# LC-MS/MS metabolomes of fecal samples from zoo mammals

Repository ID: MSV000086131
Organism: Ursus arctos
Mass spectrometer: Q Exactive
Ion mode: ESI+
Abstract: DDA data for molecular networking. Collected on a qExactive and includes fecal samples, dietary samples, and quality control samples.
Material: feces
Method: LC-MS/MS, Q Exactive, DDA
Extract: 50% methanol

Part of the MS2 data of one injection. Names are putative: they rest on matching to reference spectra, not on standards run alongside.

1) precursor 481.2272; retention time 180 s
- >50%: 86.096 [C5H12N+] 120.081 [C8H10N+]
- 15-50%: 201.123 [C9H17N2O3+] 235.107 [C12H15N2O3+] 263.102 [C13H15N2O4+]
- 4-15%: 70.065 [C4H8N+] 72.081 [C4H10N+] 116.071 [C5H10NO2+] 217.097 [C12H13N2O2+] 219.134 [C9H19N2O4+] 229.118 [C10H17N2O4+] 481.224 [precursor]
Assignment: The ion is C22H33N4O8+. Likely class: Polypeptides.

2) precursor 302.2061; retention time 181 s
- >50%: 72.081 [C4H10N+] 86.096 [C5H12N+] 143.118 [C7H15N2O+]
- 15-50%: 70.065 [C4H8N+] 132.102 [C6H14NO2+] 137.060 [C8H9O2+] 158.096 [C11H12N+] 171.113 [C8H15N2O2+] 203.139 [C9H19N2O3+ (loss of C5H9NO)]
- 4-15%: 84.081 [C5H10N+] 87.100 157.134 [C8H17N2O+] 170.060 188.072
- <4%: 84.044 85.028 116.071 127.039 144.102 169.061 182.082 199.109
Assignment: Ion C14H28N3O4+, likely [M+H]+ of C14H27N3O4; structure open.
Possible structures for C14H27N3O4 [M+H]+ (probability): Ala-Val-Ile, CCC(C)C(NC(=O)C(NC(=O)C(C)N)C(C)C)C(=O)O (0.17); Ala-Val-Leu, CC(C)CC(NC(=O)C(NC(=O)C(C)N)C(C)C)C(=O)O (0.12); something else (0.71)

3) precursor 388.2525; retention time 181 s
- >50%: 89.060 [C4H9O2+ (*CCOCCO)] 133.086 [C6H13O3+ (*CCOCCOCCO)]
- 4-15%: 177.112 [C8H17O4+ (*CCOCCOCCOCCO)]
- <4%: 87.044
Assignment: Best structure, with high confidence: Octaethylene glycol, OCCOCCOCCOCCOCCOCCOCCOCCO (C16H34O9, [M+NH4]+). Likely class: Organooxygen compounds.
Possible structures for C16H34O9 [M+NH4]+ (probability): Octaethylene glycol, OCCOCCOCCOCCOCCOCCOCCOCCO (0.91); something else (0.09)

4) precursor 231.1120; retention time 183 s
- >50%: 158.096 [C11H12N+ (loss of C2H3NO2)]
- 15-50%: 130.065 [C9H8N+ indolylmethyl (quinolinium)] 168.081 [C12H10N+ (loss of CH5NO2)] 188.070 [C11H10NO2+ (loss of C2H5N)] 214.086 [C13H12NO2+ (loss of NH3)]
- 4-15%: 74.024 [C2H4NO2+] 144.081 [C10H10N+ (loss of C3H5NO2)] 146.060 [C9H8NO+ (loss of C4H7NO)] 154.065 [C11H8N+ (loss of C2H7NO2)] 156.102 231.113 [precursor]
- <4%: 116.070
Assignment: [M+H]+ of Tetrahydroharman-3-carboxylic acid (C13H14N2O2); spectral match. CC1NC(C(=O)O)Cc2c1[nH]c1ccccc21. Compound class: Alkaloids and derivatives / Harmala alkaloids.

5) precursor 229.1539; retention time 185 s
- >50%: 164.984 211.144 [C11H19N2O2+ (loss of H2O)] 229.154 [precursor]
- 15-50%: 86.096 [C5H12N+] 88.076 [C4H10NO+] 141.102 [C7H13N2O+ (loss of C4H8O2)] 154.982 183.149 [C10H19N2O+ (loss of CH2O2)] 188.000 199.008 209.060
- 4-15%: 70.065 [C4H8N+] 72.081 [C4H10N+] 100.050 113.964 115.086 [C5H11N2O+] 155.030 171.149 [C9H19N2O+ (loss of C2H2O2)] 172.992 173.039 180.997 201.160 [C10H21N2O2+ (loss of CO)] 205.987 211.008
- <4%: 113.107 131.974 134.974 135.023 142.982 155.154 159.092 168.997
Assignment: Ion C11H21N2O3+, likely [M+H]+ of C11H20N2O3; structure open.
Possible structures for C11H20N2O3 [M+H]+ (probability): CC(C)CC1NC(=O)C(C(C)CO)NC1=O (in silico) (0.08); 5S-hydroxynorvaline-S-Ile, CCC(C)C1NC(=O)C(CCCO)NC1=O (0.04); something else (0.88)

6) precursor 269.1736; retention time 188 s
- >50%: 135.080 [C9H11O+] 179.106 [C11H15O2+ (loss of C4H10O2)] 191.143 [C13H19O+ (loss of C2H6O3)] 193.122 [C12H17O2+ (loss of C3H8O2)] 215.143 [C15H19O+ (loss of 3 H2O)] 233.153 [C15H21O2+ (loss of 2 H2O)] 251.164 [C15H23O3+ (loss of H2O)] 269.174 [precursor]
- 15-50%: 81.070 [C6H9+] 93.070 [C7H9+] 95.085 [C7H11+] 107.085 [C8H11+] 109.101 [C8H13+] 133.101 [C10H13+] 147.117 [C11H15+] 151.112 [C10H15O+] 163.148 [C12H19+] 173.132 [C13H17+ (loss of C2H8O4)] 175.112 [C12H15O+ (loss of C3H10O3)] 187.148 [C14H19+ (loss of CH6O4)] 189.127 [C13H17O+ (loss of C2H8O3)] 205.158 [C14H21O+ (loss of CH2O2 + H2O)]
- 4-15%: 97.065 [C6H9O+] 105.070 [C8H9+] 109.065 [C7H9O+] 115.075 [C6H11O2+] 119.085 [C9H11+] 121.101 [C9H13+] 123.080 [C8H11O+] 145.101 [C11H13+] 149.096 [C10H13O+] 149.132 [C11H17+] 159.117 [C12H15+] 161.132 [C12H17+] 163.112 [C11H15O+] 207.138 [C13H19O2+ (loss of C2H6O2)]
Assignment: Ion C15H25O4+, likely [M+H]+ of C15H24O4; structure open.
Possible structures for C15H24O4 [M+H]+ (probability): Deoxydihydro-artemisinin, CC1CCC2C(C)C(O)OC3OC4(C)CCC1C32O4 (0.10); CC1CCC2C(C)COC3OC4(C)CCC1C32OO4 (0.03); something else (0.87)

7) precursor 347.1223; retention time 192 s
- >50%: 287.102 [C15H15N2O4+ (loss of C2H4O2)] 301.118 [C16H17N2O4+ (loss of CH2O2)] 347.123 [precursor]
- 15-50%: 164.070 [C9H10NO2+] 166.050 [C8H8NO3+] 182.081 [C9H12NO3+] 187.144 226.086 [C14H12NO2+] 241.097 [C14H13N2O2+] 268.097 [C16H14NO3+ (loss of CH5NO3)] 269.092 [C15H13N2O3+ (loss of C2H6O3)] 286.107 [C16H16NO4+ (loss of CH3NO2)] 311.102 [C17H15N2O4+ (loss of 2 H2O)] 319.128 [C16H19N2O5+ (loss of CO)]
- 4-15%: 70.065 [C4H8N+] 86.096 [C5H12N+] 137.059 [C8H9O2+] 138.055 [C7H8NO2+] 149.060 [C9H9O2+] 240.101 [C15H14NO2+] 255.113 [C15H15N2O2+ (loss of C2H4O4)] 256.097 [C15H14NO3+ (loss of C2H5NO3)] 258.112 [C15H16NO3+ (loss of C2H3NO3)] 259.107 [C14H15N2O3+ (loss of C3H4O3)] 267.112 [C16H15N2O2+ (loss of CH4O4)] 283.107 [C16H15N2O3+ (loss of CH2O2 + H2O)] 284.092 [C16H14NO4+ (loss of CH5NO2)] 299.092 329.113 [C17H17N2O5+ (loss of H2O)]
- <4%: 122.027 188.148 193.050 198.091 293.091 305.136
Assignment: Ion C17H19N2O6+, likely [M+H]+ of C17H18N2O6; structure open.

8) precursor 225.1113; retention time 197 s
- >50%: 207.101 [C12H15O3+ (loss of H2O)] 225.112 [precursor]
- 15-50%: 93.070 [C7H9+] 113.964 121.065 [C8H9O+] 135.080 [C9H11O+ (loss of C3H6O3)] 141.959 159.969 161.096 [C11H13O+ (loss of CH2O2 + H2O)] 163.111 [C11H15O+ (loss of CH2O3)] 165.055 [C9H9O3+ (loss of C3H8O)] 165.091 [C10H13O2+ (loss of C2H4O2)] 179.106 [C11H15O2+ (loss of CH2O2)] 183.101 [C10H15O3+ (loss of C2H2O)]
- 4-15%: 58.065 71.049 [C4H7O+] 81.070 [C6H9+] 99.044 [C5H7O2+] 107.086 [C8H11+] 109.065 [C7H9O+] 119.085 [C9H11+] 131.974 133.101 [C10H13+ (loss of C2H4O4)] 137.060 [C8H9O2+ (loss of C4H8O2)] 137.096 [C9H13O+ (loss of C3H4O3)] 141.921 143.919 151.075 [C9H11O2+ (loss of C3H6O2)] 151.112 [C10H15O+ (loss of C2H2O3)] 155.975 159.932 177.956 181.086 [C10H13O3+ (loss of C2H4O)] 189.091 [C12H13O2+ (loss of 2 H2O)] 201.072 207.056
Assignment: The ion is C12H17O4+.

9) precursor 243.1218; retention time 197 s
- >50%: 225.112 [C12H17O4+ (loss of H2O)]
- 15-50%: 86.096 161.096 [C11H13O+ (loss of CH6O4)] 179.107 [C11H15O2+ (loss of CH2O2 + H2O)] 207.101 [C12H15O3+ (loss of 2 H2O)]
- 4-15%: 71.049 [C4H7O+] 84.044 109.065 [C7H9O+] 121.064 [C8H9O+] 132.102 133.101 [C10H13+] 137.060 [C8H9O2+] 137.096 [C9H13O+] 151.112 [C10H15O+ (loss of C2H4O4)] 163.111 [C11H15O+ (loss of CH4O4)] 165.091 [C10H13O2+ (loss of C2H6O3)] 167.107 [C10H15O2+ (loss of C2H4O3)] 169.049 [C8H9O4+ (loss of C4H10O)] 183.102 [C10H15O3+ (loss of C2H4O2)] 189.091 [C12H13O2+ (loss of 3 H2O)] 197.130 213.112 [C11H17O4+ (loss of CH2O)]
- <4%: 81.070 95.049 135.081
Assignment: Formula C12H18O5 ([M+H]+), rings plus double bonds: 4. No structure assigned.

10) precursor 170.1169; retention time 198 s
- >50%: 97.101 [C7H13+ (loss of C2H3NO2)] 107.085 [C8H11+ (loss of CH5NO2)] 124.112 [C8H14N+ (loss of CH2O2)] 125.096 [C8H13O+ (loss of CH3NO)] 135.080 [C9H11O+ (loss of H2O + NH3)] 170.117 [precursor]
- 15-50%: 55.054 [C4H7+] 67.054 [C5H7+] 79.054 [C6H7+ (loss of C3H9NO2)] 83.085 [C6H11+ (loss of C3H5NO2)] 93.070 [C7H9+ (loss of C2H7NO2)] 142.122 [C8H16NO+ (loss of CO)] 152.107 [C9H14NO+ (loss of H2O)] 153.091 [C9H13O2+ (loss of NH3)]
- 4-15%: 57.070 [C4H9+] 69.033 [C4H5O+] 69.070 [C5H9+] 81.070 [C6H9+ (loss of C3H7NO2)] 86.060 [C4H8NO+ (loss of C5H8O)] 100.075 [C5H10NO+ (loss of C4H6O)] 100.112 [C6H14N+ (loss of C3H2O2)] 109.101 [C8H13+ (loss of CH3NO2)] 111.080 [C7H11O+ (loss of C2H5NO)] 128.951
- <4%: 55.018 58.065 117.070 130.008 146.961 148.018
Assignment: The ion is C9H16NO2+.

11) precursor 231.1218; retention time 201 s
- >50%: 83.085 [C6H11+] 111.080 [C7H11O+] 175.096 [C8H15O4+ (loss of C3H4O)]
- 15-50%: 157.086 [C8H13O3+ (loss of C3H6O2)] 190.056 213.112 [C11H17O4+ (loss of H2O)] 231.122 [precursor]
- 4-15%: 55.055 [C4H7+] 57.034 [C3H5O+] 69.070 [C5H9+] 86.096 93.070 [C7H9+] 95.086 [C7H11+] 105.963 121.065 [C8H9O+] 129.091 [C7H13O2+] 139.075 [C8H11O2+ (loss of C3H8O3)] 149.012 149.953
Assignment: Formula only (level 4): C11H18O5, [M+H]+.

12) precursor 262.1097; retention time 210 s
- >50%: 202.089 [C9H16NO2S+ (loss of C2H4O2)]
- 15-50%: 98.096 [C6H12N+] 127.058 [C7H11S+] 156.084 [C8H14NS+] 158.118 [C8H16NO2+] 244.100 [C11H18NO3S+ (loss of H2O)] 262.111 [precursor]
- 4-15%: 69.070 [C5H9+] 76.022 [C2H6NS+] 86.990 [C3H3OS+] 93.070 [C7H9+] 95.085 [C7H11+] 105.000 [C3H5O2S+] 113.042 [C6H9S+] 114.128 [C7H16N+] 129.073 [C7H13S+] 137.060 [C8H9O2+] 140.107 [C8H14NO+] 155.053 [C8H11OS+] 172.115 [C9H18NS+ (loss of C2H2O4)] 201.094 [C10H17O2S+ (loss of CH3NO2)] 216.104 [C10H18NO2S+ (loss of CH2O2)] 218.121 [C10H20NO2S+ (loss of CO2)] 245.083 [C11H17O4S+ (loss of NH3)]
- <4%: 58.995 70.065 88.039 139.076 198.096 216.011
Assignment: Ion C11H20NO4S+, likely [M+H]+ of C11H19NO4S; structure open. Likely class: Carboxylic acids and derivatives.
Possible structures for C11H19NO4S [M+H]+ (probability): CCCCCC1(CC(=O)O)NC(C(=O)O)CS1 (in silico) (0.13); something else (0.87)

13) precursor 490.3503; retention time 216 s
- >50%: 430.331 [C27H44NO3+ (loss of C2H4O2)]
- 15-50%: 137.060 [C8H9O2+] 273.221 [C19H29O+] 321.112 383.294 [C26H39O2+] 412.321 [C27H42NO2+ (loss of C2H6O3)] 490.351 [precursor]
- 4-15%: 70.065 [C4H8N+] 86.097 [C5H12N+] 120.081 [C8H10N+] 151.039 [C8H7O3+] 161.133 [C12H17+] 215.071 [C13H11O3+] 255.212 [C19H27+] 289.085 339.124 430.387 472.342 [C29H46NO4+ (loss of H2O)]
- <4%: 161.096 165.091
Assignment: The ion is C29H48NO5+. Likely class: Steroids and steroid derivatives.

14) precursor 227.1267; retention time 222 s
- >50%: 153.091 [C9H13O2+ (loss of C3H6O2)] 227.127 [precursor]
- 15-50%: 97.101 [C7H13+] 125.096 [C8H13O+] 189.112 [C9H17O4+ (loss of C3H2)]
- 4-15%: 67.054 [C5H7+] 93.070 [C7H9+] 107.085 [C8H11+] 109.101 [C8H13+] 135.080 [C9H11O+ (loss of C3H8O3)] 137.096 [C9H13O+ (loss of C3H6O3)] 171.101 [C9H15O3+ (loss of C3H4O)]
- <4%: 55.055 79.054 83.085
Assignment: The ion is C12H19O4+.

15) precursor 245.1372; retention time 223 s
- >50%: 97.101 [C7H13+] 125.096 [C8H13O+] 189.112 [C9H17O4+ (loss of C3H4O)]
- 15-50%: 83.085 [C6H11+] 107.085 [C8H11+] 245.138 [precursor]
- 4-15%: 55.055 [C4H7+] 57.034 [C3H5O+] 67.054 [C5H7+] 69.034 [C4H5O+] 81.070 [C6H9+] 93.070 [C7H9+] 135.080 [C9H11O+] 143.107 153.091 [C9H13O2+ (loss of C3H8O3)] 171.101 [C9H15O3+ (loss of C3H6O2)] 227.127
- <4%: 109.101 [C8H13+]
Assignment: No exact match. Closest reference: Diethyl 2-methyl-3-oxosuccinate, CCOC(=O)C(=O)C(C)C(=O)OCC ([M+H]+ 203.0914), shifted by +42.0470 (+C3H6). That gives C12H20O5 ([M+H]+). Treat the relationship as a lead only.

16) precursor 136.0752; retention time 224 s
- >50%: 91.054 [C7H7+ (loss of CH3NO)] 136.076 [precursor]
- 15-50%: 107.085 113.964
- 4-15%: 71.029 79.054 [C6H7+ (loss of C2H3NO)] 93.070 [C7H9+ (loss of HNCO)] 95.049 [C6H7O+ (loss of C2H3N)] 122.036
- <4%: 60.045 83.038 108.089
Assignment: The ion is C8H10NO+.

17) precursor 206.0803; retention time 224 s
- >50%: 118.065 [C8H8N+ (*c1c[nH]c2ccccc12)] 146.060 [C9H8NO+ (loss of C2H4O2)] 160.076 [C10H10NO+ (loss of CH2O2)] 188.070 [C11H10NO2+ (loss of H2O)] 206.081 [precursor]
- 15-50%: 130.065 [C9H8N+ indolylmethyl (quinolinium)] 170.060 [C11H8NO+ (loss of 2 H2O)]
- 4-15%: 123.955 132.081 [C9H10N+ (*Cc1c[nH]c2ccccc12)] 144.081 [C10H10N+ (loss of CH2O3)]
Assignment: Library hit: Indolelactic acid; C11H11NO3; [M+H]+; O=C(O)C(O)Cc1c[nH]c2ccccc12. Class: Organoheterocyclic compounds > Indoles and derivatives.

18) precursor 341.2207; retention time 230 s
- >50%: 86.096 [C5H12N+] 233.165 [C14H21N2O+]
- 15-50%: 91.054 [C7H7+]
- 4-15%: 84.081 [C5H10N+] 231.149 [C14H19N2O+] 249.159 [C14H21N2O2+ (loss of C7H8)] 341.225 [precursor]
Assignment: Ion C21H29N2O2+, likely [M+H]+ of C21H28N2O2; structure open.
